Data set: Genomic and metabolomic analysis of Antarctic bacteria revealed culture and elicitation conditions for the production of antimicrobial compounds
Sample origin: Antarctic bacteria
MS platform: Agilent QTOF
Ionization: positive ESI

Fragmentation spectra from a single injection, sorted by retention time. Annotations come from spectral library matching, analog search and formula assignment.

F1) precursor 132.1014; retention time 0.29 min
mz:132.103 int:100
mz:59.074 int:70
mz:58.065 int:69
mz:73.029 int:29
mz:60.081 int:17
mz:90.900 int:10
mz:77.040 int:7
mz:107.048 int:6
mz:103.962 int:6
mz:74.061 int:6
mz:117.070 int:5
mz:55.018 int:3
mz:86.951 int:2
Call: Ion formula C6H14NO2+; adduct and structure open. Likely class: Organonitrogen compounds. Confidence 1.00.
Ranked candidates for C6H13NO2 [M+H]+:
- Beta-alanine betaine, C[N+](C)(C)CCC(=O)[O-]: 0.44
- not listed: 0.56
Peak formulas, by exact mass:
- 132.103 precursor
- 74.061 C3H8NO+ loss of C3H6O
- 73.029 C3H5O2+ loss of C3H9N
- 60.081 C3H10N+ loss of C3H4O2
- 58.065 C3H8N+ loss of C3H6O2
- 55.018 C3H3O+ loss of C3H11NO

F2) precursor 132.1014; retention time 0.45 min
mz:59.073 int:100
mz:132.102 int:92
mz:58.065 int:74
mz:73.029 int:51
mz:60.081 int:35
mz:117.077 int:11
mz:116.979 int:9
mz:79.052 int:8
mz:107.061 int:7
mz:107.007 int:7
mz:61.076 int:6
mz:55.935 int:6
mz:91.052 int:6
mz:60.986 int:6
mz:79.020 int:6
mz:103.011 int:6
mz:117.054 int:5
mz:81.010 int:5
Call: Ion formula C6H14NO2+; adduct and structure open. Likely class: Organonitrogen compounds. Confidence 1.00.
Ranked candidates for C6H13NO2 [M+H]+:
- Beta-alanine betaine, C[N+](C)(C)CCC(=O)[O-]: 0.43
- not listed: 0.57
Peak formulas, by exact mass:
- 132.102 precursor
- 73.029 C3H5O2+ loss of C3H9N
- 60.081 C3H10N+ loss of C3H4O2
- 58.065 C3H8N+ loss of C3H6O2

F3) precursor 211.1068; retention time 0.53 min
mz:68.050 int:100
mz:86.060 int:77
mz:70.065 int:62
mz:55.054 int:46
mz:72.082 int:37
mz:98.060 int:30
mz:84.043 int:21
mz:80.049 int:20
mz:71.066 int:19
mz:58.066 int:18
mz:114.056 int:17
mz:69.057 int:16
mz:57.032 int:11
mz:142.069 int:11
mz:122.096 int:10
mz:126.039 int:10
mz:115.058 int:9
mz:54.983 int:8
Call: C10H15N2O3+; most likely C10H14N2O3 as [M+H]+. No structure assigned. Likely class: Carboxylic acids and derivatives. Confidence 0.91.
Ranked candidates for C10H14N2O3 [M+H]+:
- Cyclic-Pro-hyp, O=C1C2CC(O)CN2C(=O)C2CCCN12: 0.16
- O=C1C2C(O)CCN2C(=O)C2CCCN12 (in silico): 0.04
- not listed: 0.80
Peak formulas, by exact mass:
- 122.096 C8H12N+ loss of C2H3NO3
- 114.056 C5H8NO2+ loss of C5H7NO
- 98.060 C5H8NO+ loss of C5H7NO2
- 86.060 C4H8NO+ loss of C6H7NO2
- 84.043 C4H6NO+ loss of C6H9NO2
- 80.049 C5H6N+ loss of C5H9NO3
- 70.065 C4H8N+ loss of C6H7NO3
- 68.050 C4H6N+ loss of C6H9NO3
- 58.066 C3H8N+ loss of C7H7NO3
- 57.032 C3H5O+ loss of C7H10N2O2
- 55.054 C4H7+ loss of C6H8N2O3

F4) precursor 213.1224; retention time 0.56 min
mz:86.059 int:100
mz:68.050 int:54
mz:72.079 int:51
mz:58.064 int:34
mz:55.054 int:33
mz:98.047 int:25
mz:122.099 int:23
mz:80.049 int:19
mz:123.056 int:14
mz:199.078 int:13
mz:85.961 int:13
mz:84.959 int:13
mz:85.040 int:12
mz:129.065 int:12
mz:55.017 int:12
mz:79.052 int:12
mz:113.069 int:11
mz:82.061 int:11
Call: C10H17N2O3+; most likely C10H16N2O3 as [M+H]+. No structure assigned. Likely class: Carboxylic acids and derivatives. Confidence 0.97.
Ranked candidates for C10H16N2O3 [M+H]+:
- CC(C)C1NC(=O)C2CC(O)CN2C1=O: 0.28
- CC(C)C1NC(=O)C2C(O)CCN2C1=O: 0.15
- CC(C)C1N=C(O)C2CCC(O)N2C1=O (in silico): 0.04
- not listed: 0.53
Peak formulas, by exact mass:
- 129.065 C5H9N2O2+ loss of C5H8O
- 123.056 C6H7N2O+ loss of C4H10O2
- 113.069 C5H9N2O+ loss of C5H8O2
- 86.059 C4H8NO+ loss of C6H9NO2
- 85.040 C3H5N2O+ loss of C7H12O2
- 80.049 C5H6N+ loss of C5H11NO3
- 79.052 C6H7+ loss of C4H10N2O3
- 72.079 C4H10N+ loss of C6H7NO3
- 68.050 C4H6N+ loss of C6H11NO3
- 58.064 C3H8N+ loss of C7H9NO3
- 55.054 C4H7+ loss of C6H10N2O3
- 55.017 C3H3O+ loss of C7H14N2O2

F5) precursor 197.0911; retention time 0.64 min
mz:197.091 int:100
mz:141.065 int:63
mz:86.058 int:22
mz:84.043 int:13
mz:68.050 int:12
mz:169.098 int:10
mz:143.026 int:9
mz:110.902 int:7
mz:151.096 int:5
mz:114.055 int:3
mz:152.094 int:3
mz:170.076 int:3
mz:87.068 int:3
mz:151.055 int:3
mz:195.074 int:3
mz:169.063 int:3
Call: Ion formula C9H13N2O3+; adduct and structure open. Confidence 0.99.
Ranked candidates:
- CC=C1NC(=O)C2CC(O)CN2C1=O as [M+H]+ (in silico): 0.11
- O=C1NC(CCO)C(=O)N2CC(O)CC12 as [M+H-H2O]+: 0.05
- not listed: 0.84
Peak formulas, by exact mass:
- 197.091 precursor
- 169.098 C8H13N2O2+ loss of CO
- 141.065 C6H9N2O2+ loss of C3H4O
- 114.055 C5H8NO2+ loss of C4H5NO
- 86.058 C4H8NO+ loss of C5H5NO2
- 84.043 C4H6NO+ loss of C5H7NO2
- 68.050 C4H6N+ loss of C5H7NO3

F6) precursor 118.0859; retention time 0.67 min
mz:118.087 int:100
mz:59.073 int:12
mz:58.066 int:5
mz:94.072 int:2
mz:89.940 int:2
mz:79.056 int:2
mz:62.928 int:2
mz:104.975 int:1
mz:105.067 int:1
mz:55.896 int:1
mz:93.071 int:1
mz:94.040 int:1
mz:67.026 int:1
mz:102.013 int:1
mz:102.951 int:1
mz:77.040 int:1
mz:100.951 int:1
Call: Ion formula C5H12NO2+; adduct and structure open. Confidence 0.98.
Peak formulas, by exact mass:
- 118.087 precursor
- 58.066 C3H8N+ loss of C2H4O2

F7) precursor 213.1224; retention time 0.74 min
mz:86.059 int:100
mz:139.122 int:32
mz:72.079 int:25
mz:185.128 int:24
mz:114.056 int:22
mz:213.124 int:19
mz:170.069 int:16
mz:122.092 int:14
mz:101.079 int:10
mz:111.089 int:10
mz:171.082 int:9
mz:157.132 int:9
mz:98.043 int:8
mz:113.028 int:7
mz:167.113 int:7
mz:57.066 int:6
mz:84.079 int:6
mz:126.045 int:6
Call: C10H17N2O3+; most likely C10H16N2O3 as [M+H]+. No structure assigned. Likely class: Carboxylic acids and derivatives. Confidence 0.95.
Ranked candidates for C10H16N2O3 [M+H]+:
- CC(C)C1NC(=O)C2CC(O)CN2C1=O: 0.48
- CC(C)C1NC(=O)C2C(O)CCN2C1=O: 0.06
- not listed: 0.46
Peak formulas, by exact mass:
- 213.124 precursor
- 185.128 C9H17N2O2+ loss of CO
- 157.132 C8H17N2O+ loss of C2O2
- 139.122 C8H15N2+ loss of C2H2O3
- 114.056 C5H8NO2+ loss of C5H9NO
- 86.059 C4H8NO+ loss of C6H9NO2
- 84.079 C5H10N+ loss of C5H7NO3

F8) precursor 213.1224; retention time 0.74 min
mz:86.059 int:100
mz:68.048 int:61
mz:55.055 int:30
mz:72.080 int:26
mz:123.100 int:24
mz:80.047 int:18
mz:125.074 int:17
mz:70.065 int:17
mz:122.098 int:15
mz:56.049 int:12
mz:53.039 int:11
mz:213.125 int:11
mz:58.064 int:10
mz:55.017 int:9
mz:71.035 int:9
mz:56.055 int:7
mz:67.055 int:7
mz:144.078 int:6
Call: C10H17N2O3+; most likely C10H16N2O3 as [M+H]+. No structure assigned. Likely class: Carboxylic acids and derivatives. Confidence 0.93.
Ranked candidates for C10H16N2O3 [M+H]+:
- CC(C)C1NC(=O)C2CC(O)CN2C1=O: 0.49
- CC(C)C1NC(=O)C2C(O)CCN2C1=O: 0.10
- not listed: 0.41
Peak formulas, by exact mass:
- 86.059 C4H8NO+ loss of C6H9NO2
- 72.080 C4H10N+ loss of C6H7NO3
- 70.065 C4H8N+ loss of C6H9NO3
- 68.048 C4H6N+ loss of C6H11NO3
- 67.055 C5H7+ loss of C5H10N2O3
- 58.064 C3H8N+ loss of C7H9NO3
- 56.049 C3H6N+ loss of C7H11NO3
- 55.055 C4H7+ loss of C6H10N2O3
- 55.017 C3H3O+ loss of C7H14N2O2
- 53.039 C4H5+ loss of C6H12N2O3

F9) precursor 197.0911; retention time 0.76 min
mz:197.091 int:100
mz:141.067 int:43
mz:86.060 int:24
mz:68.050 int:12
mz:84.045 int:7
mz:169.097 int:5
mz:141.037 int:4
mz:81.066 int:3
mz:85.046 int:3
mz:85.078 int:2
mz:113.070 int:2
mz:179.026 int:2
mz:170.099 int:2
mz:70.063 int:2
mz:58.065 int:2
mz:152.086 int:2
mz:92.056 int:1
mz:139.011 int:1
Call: Ion formula C9H13N2O3+; adduct and structure open. Confidence 0.99.
Ranked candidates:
- CC=C1NC(=O)C2CC(O)CN2C1=O as [M+H]+ (in silico): 0.11
- O=C1NC(CCO)C(=O)N2CC(O)CC12 as [M+H-H2O]+: 0.05
- not listed: 0.84
Peak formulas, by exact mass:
- 197.091 precursor
- 169.097 C8H13N2O2+ loss of CO
- 141.067 C6H9N2O2+ loss of C3H4O
- 113.070 C5H9N2O+ loss of C4H4O2
- 86.060 C4H8NO+ loss of C5H5NO2
- 84.045 C4H6NO+ loss of C5H7NO2
- 70.063 C4H8N+ loss of C5H5NO3
- 68.050 C4H6N+ loss of C5H7NO3
- 58.065 C3H8N+ loss of C6H5NO3

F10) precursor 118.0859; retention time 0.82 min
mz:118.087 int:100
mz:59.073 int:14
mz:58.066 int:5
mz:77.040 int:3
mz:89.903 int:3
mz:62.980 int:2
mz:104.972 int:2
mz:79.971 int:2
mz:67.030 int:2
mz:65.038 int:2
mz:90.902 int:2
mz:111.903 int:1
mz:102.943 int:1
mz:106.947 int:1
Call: Ion formula C5H12NO2+; adduct and structure open. Confidence 0.94.
Peak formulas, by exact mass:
- 118.087 precursor
- 65.038 C5H5+ loss of 2 H2O + NH3
- 58.066 C3H8N+ loss of C2H4O2

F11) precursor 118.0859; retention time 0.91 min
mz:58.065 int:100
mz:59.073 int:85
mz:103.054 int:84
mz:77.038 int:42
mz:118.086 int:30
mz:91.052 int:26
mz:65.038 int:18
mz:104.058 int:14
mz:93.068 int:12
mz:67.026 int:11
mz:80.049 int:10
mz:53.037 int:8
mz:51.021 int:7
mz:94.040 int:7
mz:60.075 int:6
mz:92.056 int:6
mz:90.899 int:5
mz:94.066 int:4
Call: Ion formula C5H12NO2+; adduct and structure open. Confidence 0.96.
Peak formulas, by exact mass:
- 118.086 precursor
- 65.038 C5H5+ loss of 2 H2O + NH3
- 58.065 C3H8N+ loss of C2H4O2
- 53.037 C4H5+ loss of CH7NO2
- 51.021 C4H3+ loss of CH9NO2

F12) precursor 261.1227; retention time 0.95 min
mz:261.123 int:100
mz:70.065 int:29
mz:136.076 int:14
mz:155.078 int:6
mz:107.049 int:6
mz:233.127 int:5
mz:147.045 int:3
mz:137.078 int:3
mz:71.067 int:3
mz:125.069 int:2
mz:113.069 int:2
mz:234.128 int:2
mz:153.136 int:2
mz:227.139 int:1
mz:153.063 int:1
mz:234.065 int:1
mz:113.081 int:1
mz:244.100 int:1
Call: Tentative: cyclo(tyrosyl-prolyl) (C14H16N2O3, [M+H]+), O=C1C(Cc2ccc(O)cc2)N=C(O)C2CCCN12, or a close isomer. Compound class: Carboxylic acids and derivatives.
Peak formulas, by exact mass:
- 261.123 precursor
- 233.127 C13H17N2O2+ loss of CO
- 147.045 C9H7O2+ loss of C5H10N2O
- 136.076 C8H10NO+ loss of C6H7NO2
- 113.069 C5H9N2O+ loss of C9H8O2
- 107.049 C7H7O+ loss of C7H10N2O2
- 70.065 C4H8N+ loss of C10H9NO3

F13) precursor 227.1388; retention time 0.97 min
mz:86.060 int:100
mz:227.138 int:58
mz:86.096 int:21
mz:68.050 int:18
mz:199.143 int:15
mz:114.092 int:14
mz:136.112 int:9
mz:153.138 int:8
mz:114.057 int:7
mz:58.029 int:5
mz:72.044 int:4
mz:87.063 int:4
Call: Putatively cyclo(L-Leu-L-4-Hyp) (C11H18N2O3, [M+H]+): CC(C)CC1NC(=O)C2CC(O)CN2C1=O No standard was run, so an isomer is possible. Compound class: Organic acids and derivatives > Carboxylic acids and derivatives.
Peak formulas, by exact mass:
- 227.138 precursor
- 199.143 C10H19N2O2+ loss of CO
- 153.138 C9H17N2+ loss of C2H2O3
- 136.112 C9H14N+ loss of C2H5NO3
- 114.092 C6H12NO+ loss of C5H7NO2
- 86.096 C5H12N+ loss of C6H7NO3
- 86.060 C4H8NO+ loss of C7H11NO2
- 72.044 C3H6NO+ loss of C8H13NO2
- 68.050 C4H6N+ loss of C7H13NO3

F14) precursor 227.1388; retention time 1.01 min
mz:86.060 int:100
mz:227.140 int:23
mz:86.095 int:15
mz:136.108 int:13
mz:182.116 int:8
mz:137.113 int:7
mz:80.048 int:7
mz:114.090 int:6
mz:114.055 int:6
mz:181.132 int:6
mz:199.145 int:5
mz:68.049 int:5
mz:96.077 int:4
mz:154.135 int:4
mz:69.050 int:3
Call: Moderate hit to cyclo(L-Leu-L-4-Hyp), CC(C)CC1NC(=O)C2CC(O)CN2C1=O; C11H18N2O3 as [M+H]+. The formula is firmer than the structure. (Carboxylic acids and derivatives).
Peak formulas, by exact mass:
- 227.140 precursor
- 199.145 C10H19N2O2+ loss of CO
- 182.116 C10H16NO2+ loss of CH3NO
- 181.132 C10H17N2O+ loss of CH2O2
- 114.090 C6H12NO+ loss of C5H7NO2
- 114.055 C5H8NO2+ loss of C6H11NO
- 86.095 C5H12N+ loss of C6H7NO3
- 86.060 C4H8NO+ loss of C7H11NO2
- 80.048 C5H6N+ loss of C6H13NO3
- 68.049 C4H6N+ loss of C7H13NO3

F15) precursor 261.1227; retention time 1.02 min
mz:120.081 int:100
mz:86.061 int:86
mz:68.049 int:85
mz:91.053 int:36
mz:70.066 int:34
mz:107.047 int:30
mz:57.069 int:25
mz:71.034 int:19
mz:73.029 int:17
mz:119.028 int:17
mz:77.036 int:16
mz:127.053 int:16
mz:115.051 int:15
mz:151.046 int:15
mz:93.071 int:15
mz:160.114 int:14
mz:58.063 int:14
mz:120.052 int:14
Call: C14H17N2O3+; most likely C14H16N2O3 as [M+H]+. No structure assigned. Likely class: Carboxylic acids and derivatives. Confidence 0.97.
Ranked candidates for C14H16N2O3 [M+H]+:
- cyclo(Phe-4-Hyp), O=C1C(Cc2ccccc2)N=C(O)C2CC(O)CN12: 0.29
- cyclo(-L-Phe-D-6-Hyp), O=C1C(Cc2ccccc2)N=C(O)C2(O)CCCN12: 0.21
- 3S-hydroxylcyclo(S-Pro-S-Phe), O=C1NC(Cc2ccccc2)C(=O)N2C(O)CCC12: 0.08
- O=C1NC(Cc2ccccc2)C(=O)N2CCC(O)C12: 0.08
- not listed: 0.34
Peak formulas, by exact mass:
- 127.053 C10H7+ loss of C4H10N2O3
- 120.081 C8H10N+ loss of C6H7NO3
- 115.051 C4H7N2O2+ loss of C10H10O
- 93.071 C7H9+ loss of C7H8N2O3
- 91.053 C7H7+ loss of C7H10N2O3
- 86.061 C4H8NO+ loss of C10H9NO2
- 73.029 C3H5O2+ loss of C11H12N2O
- 70.066 C4H8N+ loss of C10H9NO3
- 68.049 C4H6N+ loss of C10H11NO3
- 57.069 C4H9+

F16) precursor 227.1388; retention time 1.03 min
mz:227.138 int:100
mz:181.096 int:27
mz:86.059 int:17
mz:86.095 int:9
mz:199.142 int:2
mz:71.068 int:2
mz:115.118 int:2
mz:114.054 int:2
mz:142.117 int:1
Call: C11H19N2O3+; most likely C11H18N2O3 as [M+H]+. No structure assigned. Likely class: Carboxylic acids and derivatives. Confidence 0.93.
Ranked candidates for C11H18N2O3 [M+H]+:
- cyclo(L-Leu-L-4-Hyp), CC(C)CC1NC(=O)C2CC(O)CN2C1=O: 0.16
- CCC(C)C1NC(=O)C2CC(O)CN2C1=O: 0.13
- CC(C)CC1NC(=O)C2C(O)CCN2C1=O: 0.10
- CCC(C)C1NC(=O)C2C(O)CCN2C1=O: 0.09
- CCC(C)C1NC(=O)C2CCC(O)N2C1=O: 0.05
- not listed: 0.47
Peak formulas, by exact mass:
- 227.138 precursor
- 199.142 C10H19N2O2+ loss of CO
- 181.096 C9H13N2O2+ loss of C2H6O
- 114.054 C5H8NO2+ loss of C6H11NO
- 86.095 C5H12N+ loss of C6H7NO3
- 86.059 C4H8NO+ loss of C7H11NO2

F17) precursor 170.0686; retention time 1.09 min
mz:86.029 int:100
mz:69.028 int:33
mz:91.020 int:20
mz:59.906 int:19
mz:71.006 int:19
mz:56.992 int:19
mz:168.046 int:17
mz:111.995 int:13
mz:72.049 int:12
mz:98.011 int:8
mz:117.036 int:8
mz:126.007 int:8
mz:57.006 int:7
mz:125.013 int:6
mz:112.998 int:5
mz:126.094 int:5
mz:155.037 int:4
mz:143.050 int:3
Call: Not annotated.

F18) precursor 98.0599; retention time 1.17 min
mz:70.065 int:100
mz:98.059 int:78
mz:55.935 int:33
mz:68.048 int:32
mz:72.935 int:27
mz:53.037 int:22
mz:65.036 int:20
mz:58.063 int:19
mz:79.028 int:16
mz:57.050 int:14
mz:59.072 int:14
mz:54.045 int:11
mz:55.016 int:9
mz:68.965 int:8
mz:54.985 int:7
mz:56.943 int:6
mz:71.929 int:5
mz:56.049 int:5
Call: Ion formula C5H8NO+; adduct and structure open. Confidence 0.96.
Peak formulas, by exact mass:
- 98.059 precursor
- 70.065 C4H8N+ loss of CO
- 68.048 C4H6N+ loss of CH2O
- 56.049 C3H6N+ loss of C2H2O
- 53.037 C4H5+ loss of CH3NO

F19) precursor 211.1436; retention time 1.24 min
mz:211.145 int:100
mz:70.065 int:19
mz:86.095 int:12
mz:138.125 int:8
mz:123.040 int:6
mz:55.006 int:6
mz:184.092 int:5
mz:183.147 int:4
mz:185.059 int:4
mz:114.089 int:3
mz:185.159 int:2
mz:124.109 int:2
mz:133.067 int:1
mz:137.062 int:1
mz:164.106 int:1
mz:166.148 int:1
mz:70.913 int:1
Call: C11H19N2O2+; most likely C11H18N2O2 as [M+H]+. No structure assigned. Likely class: Carboxylic acids and derivatives. Confidence 0.91.
Ranked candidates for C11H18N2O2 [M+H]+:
- Cyclo(proline-leucine), CC(C)CC1NC(=O)C2CCCN2C1=O: 0.39
- not listed: 0.61
Peak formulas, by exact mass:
- 211.145 precursor
- 183.147 C10H19N2O+ loss of CO
- 164.106 C10H14NO+ loss of CH5NO
- 86.095 C5H12N+ loss of C6H7NO2
- 70.065 C4H8N+ loss of C7H11NO2

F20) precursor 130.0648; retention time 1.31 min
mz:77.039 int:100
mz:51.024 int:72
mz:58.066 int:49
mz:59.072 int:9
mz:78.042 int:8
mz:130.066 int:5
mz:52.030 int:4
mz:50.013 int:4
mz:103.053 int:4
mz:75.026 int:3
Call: Ion formula C9H8N+; adduct and structure open. Confidence 1.00.
Peak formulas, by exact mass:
- 130.066 precursor
- 77.039 C6H5+ loss of C3H3N
- 51.024 C4H3+ loss of C5H5N

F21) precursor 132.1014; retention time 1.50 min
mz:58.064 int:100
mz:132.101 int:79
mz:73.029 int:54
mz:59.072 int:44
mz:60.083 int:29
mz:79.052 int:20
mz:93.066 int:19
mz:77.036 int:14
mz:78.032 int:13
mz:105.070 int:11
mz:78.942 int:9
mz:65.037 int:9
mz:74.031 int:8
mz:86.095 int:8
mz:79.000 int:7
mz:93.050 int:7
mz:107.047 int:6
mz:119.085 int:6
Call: Ion formula C6H14NO2+; adduct and structure open. Confidence 1.00.
Ranked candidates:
- (2-hydroxy-3-oxopropyl)-trimethylazanium, C[N+](C)(C)CC(O)C=O as [M]+: 0.18
- Beta-alanine betaine, C[N+](C)(C)CCC(=O)[O-] as [M+H]+: 0.14
- not listed: 0.68
Peak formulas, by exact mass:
- 132.101 precursor
- 86.095 C5H12N+ loss of CH2O2
- 73.029 C3H5O2+ loss of C3H9N
- 65.037 C5H5+ loss of CH9NO2
- 58.064 C3H8N+ loss of C3H6O2

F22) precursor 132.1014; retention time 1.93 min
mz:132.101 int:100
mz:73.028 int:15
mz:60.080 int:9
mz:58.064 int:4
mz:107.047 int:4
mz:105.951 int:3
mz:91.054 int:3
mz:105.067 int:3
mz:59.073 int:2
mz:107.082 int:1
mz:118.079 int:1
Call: Ion formula C6H14NO2+; adduct and structure open. Confidence 1.00.
Ranked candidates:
- Beta-alanine betaine, C[N+](C)(C)CCC(=O)[O-] as [M+H]+: 0.30
- (2-hydroxy-3-oxopropyl)-trimethylazanium, C[N+](C)(C)CC(O)C=O as [M]+: 0.04
- not listed: 0.66
Peak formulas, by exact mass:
- 132.101 precursor
- 73.028 C3H5O2+ loss of C3H9N
- 60.080 C3H10N+ loss of C3H4O2
- 58.064 C3H8N+ loss of C3H6O2

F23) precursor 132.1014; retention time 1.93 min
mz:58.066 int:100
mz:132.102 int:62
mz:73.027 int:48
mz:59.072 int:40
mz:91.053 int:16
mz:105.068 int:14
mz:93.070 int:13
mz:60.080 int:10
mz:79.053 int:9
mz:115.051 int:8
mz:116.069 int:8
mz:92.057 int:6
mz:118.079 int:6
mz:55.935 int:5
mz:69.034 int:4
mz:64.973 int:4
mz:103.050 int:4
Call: Ion formula C6H14NO2+; adduct and structure open. Likely class: Organonitrogen compounds. Confidence 1.00.
Ranked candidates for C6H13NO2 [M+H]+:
- Beta-alanine betaine, C[N+](C)(C)CCC(=O)[O-]: 0.43
- not listed: 0.57
Peak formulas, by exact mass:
- 132.102 precursor
- 116.069 C5H10NO2+ loss of CH4
- 79.053 C6H7+ loss of 2 H2O + NH3
- 73.027 C3H5O2+ loss of C3H9N
- 69.034 C4H5O+ loss of C2H9NO
- 60.080 C3H10N+ loss of C3H4O2
- 58.066 C3H8N+ loss of C3H6O2

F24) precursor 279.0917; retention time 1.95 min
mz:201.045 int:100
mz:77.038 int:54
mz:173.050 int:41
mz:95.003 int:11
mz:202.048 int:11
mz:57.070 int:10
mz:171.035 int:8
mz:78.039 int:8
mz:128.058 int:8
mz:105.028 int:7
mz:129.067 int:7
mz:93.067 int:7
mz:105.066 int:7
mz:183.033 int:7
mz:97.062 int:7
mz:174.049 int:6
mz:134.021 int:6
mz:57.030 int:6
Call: Triphenylphosphine oxide, O=P(c1ccccc1)(c1ccccc1)c1ccccc1 or a close isomer (C18H15OP, [M+H]+). Likely class: Benzene and substituted derivatives. Confidence 1.00.
Peak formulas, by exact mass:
- 201.045 C12H10OP+ loss of C6H6

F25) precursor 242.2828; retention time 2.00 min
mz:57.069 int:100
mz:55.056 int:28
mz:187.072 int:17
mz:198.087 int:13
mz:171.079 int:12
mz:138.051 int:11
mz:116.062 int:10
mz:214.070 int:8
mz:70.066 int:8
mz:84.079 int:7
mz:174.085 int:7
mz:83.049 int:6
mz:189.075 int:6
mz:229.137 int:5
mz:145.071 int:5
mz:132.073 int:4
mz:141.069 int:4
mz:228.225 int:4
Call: Ion formula C16H36N+; adduct and structure open. Likely class: Organonitrogen compounds. Confidence 0.94.
Peak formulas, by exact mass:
- 57.069 C4H9+ loss of C12H27N
- 55.056 C4H7+ loss of C12H29N

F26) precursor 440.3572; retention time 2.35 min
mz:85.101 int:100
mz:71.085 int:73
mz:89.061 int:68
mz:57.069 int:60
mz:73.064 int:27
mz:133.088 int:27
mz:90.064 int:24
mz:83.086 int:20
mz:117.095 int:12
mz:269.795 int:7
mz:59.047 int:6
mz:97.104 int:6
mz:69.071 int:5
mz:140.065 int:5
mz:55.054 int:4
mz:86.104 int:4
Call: Ion formula C22H50NO7+; adduct and structure open. Likely class: Organooxygen compounds. Confidence 0.98.
Peak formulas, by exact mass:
- 85.101 C6H13+
- 83.086 C6H11+
- 73.064 C4H9O+
- 71.085 C5H11+
- 69.071 C5H9+
- 57.069 C4H9+
- 55.054 C4H7+

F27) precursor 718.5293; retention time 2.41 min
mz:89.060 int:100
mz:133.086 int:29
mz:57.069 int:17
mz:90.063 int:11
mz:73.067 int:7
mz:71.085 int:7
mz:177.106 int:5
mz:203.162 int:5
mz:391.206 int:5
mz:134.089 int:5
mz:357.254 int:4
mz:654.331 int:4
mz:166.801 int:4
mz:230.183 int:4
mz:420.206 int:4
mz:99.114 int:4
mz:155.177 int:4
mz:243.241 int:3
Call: C35H76NO13+; most likely C35H72O13 as [M+NH4]+. No structure assigned. Likely class: Organooxygen compounds. Confidence 0.93.
Ranked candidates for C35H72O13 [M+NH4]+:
- CCCCCCCCCCCOCCOCCOCCOCCOCCOCCOCCOCCOCCOCCOCCOCCO: 0.48
- not listed: 0.52
Peak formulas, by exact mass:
- 420.206 C15H34NO12+
- 357.254 C27H33+
- 203.162 C11H23O3+
- 133.086 C6H13O3+
- 89.060 C4H9O2+
- 71.085 C5H11+
- 57.069 C4H9+

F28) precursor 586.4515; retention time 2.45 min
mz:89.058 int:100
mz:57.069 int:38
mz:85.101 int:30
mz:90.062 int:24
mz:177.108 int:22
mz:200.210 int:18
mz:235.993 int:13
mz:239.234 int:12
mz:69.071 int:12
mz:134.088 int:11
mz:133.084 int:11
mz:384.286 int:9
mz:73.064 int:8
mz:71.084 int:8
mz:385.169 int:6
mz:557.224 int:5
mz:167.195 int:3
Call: C29H64NO10+; most likely C29H60O10 as [M+NH4]+. No structure assigned. Likely class: Organooxygen compounds. Confidence 0.93.
Ranked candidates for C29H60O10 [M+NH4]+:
- CCCCCCCCCCCOCCOCCOCCOCCOCCOCCOCCOCCOCCO: 0.52
- not listed: 0.48
Peak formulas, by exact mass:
- 239.234 C16H31O+
- 133.084 C6H13O3+
- 89.058 C4H9O2+
- 85.101 C6H13+
- 73.064 C4H9O+
- 71.084 C5H11+
- 69.071 C5H9+
- 57.069 C4H9+

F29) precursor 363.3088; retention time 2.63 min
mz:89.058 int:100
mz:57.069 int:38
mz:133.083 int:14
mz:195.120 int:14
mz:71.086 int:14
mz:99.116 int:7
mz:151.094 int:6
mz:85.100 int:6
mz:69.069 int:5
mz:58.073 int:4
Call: [M+H]+ of C20H42O5. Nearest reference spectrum 3,6,9,12-Tetraoxatetracosan-1-ol, CCCCCCCCCCCCOCCOCCOCCOCCO; the fit is partial, so an isomer is as likely. Chain, branch and double-bond positions are not determined.
Peak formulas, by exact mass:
- 195.120 C8H19O5+ loss of C12H24
- 151.094 C6H15O4+
- 99.116 C7H15+
- 85.100 C6H13+
- 71.086 C5H11+
- 69.069 C5H9+
- 57.069 C4H9+
